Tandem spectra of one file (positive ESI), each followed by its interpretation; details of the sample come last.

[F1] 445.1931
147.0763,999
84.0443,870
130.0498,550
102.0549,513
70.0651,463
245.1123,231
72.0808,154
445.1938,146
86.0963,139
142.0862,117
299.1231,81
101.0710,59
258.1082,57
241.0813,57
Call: Tentative composition C18H29N4O9+. Eluted at 3.4 min.
Assigned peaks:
70.0651 C4H8N+
72.0808 C4H10N+
84.0443 C4H6NO+
86.0963 C5H12N+
101.0710 C4H9N2O+
102.0549 C4H8NO2+
130.0498 C5H8NO3+
142.0862 C7H12NO2+
147.0763 C5H11N2O3+
241.0813 C10H13N2O5+
245.1123 C10H17N2O5+
258.1082 C10H16N3O5+
299.1231 C13H19N2O6+
445.1938 precursor

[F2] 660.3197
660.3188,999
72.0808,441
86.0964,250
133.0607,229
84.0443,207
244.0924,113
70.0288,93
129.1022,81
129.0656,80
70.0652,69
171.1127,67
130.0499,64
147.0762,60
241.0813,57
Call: Likely formula C27H45N7O12 ([M+H]+, ion C27H46N7O12+). Eluted at 3.4 min.
Assigned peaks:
70.0288 C3H4NO+
70.0652 C4H8N+
72.0808 C4H10N+
84.0443 C4H6NO+
86.0964 C5H12N+
129.0656 C5H9N2O2+
129.1022 C6H13N2O+
130.0499 C5H8NO3+
133.0607 C4H9N2O3+
147.0762 C5H11N2O3+
171.1127 C8H15N2O2+
241.0813 C10H13N2O5+
244.0924 C9H14N3O5+
660.3188 precursor

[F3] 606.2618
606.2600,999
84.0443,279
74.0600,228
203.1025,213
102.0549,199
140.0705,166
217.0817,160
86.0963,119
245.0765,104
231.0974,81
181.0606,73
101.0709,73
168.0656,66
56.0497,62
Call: Likely formula C24H39N5O13 ([M+H]+, ion C24H40N5O13+). Eluted at 3.4 min.
Assigned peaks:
56.0497 C3H6N+
74.0600 C3H8NO+
84.0443 C4H6NO+
86.0963 C5H12N+
101.0709 C4H9N2O+
102.0549 C4H8NO2+
140.0705 C7H10NO2+
168.0656 C8H10NO3+
181.0606 C8H9N2O3+
203.1025 C8H15N2O4+
217.0817 C8H13N2O5+
231.0974 C9H15N2O5+
245.0765 C9H13N2O6+
606.2600 precursor

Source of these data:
Organism or sample type: Pseudomonas aeruginosa
Instrument: Q Exactive
Health: cystic fibrosis clinical isolate
Medium: Lysogeny Broth (LB)
Extract: methanol
Strain: isolate VVP8
Material: culture
Data set: P aeruginosa specialized metabolome
Tags: cystic fibrosis, pseudomonas
MassIVE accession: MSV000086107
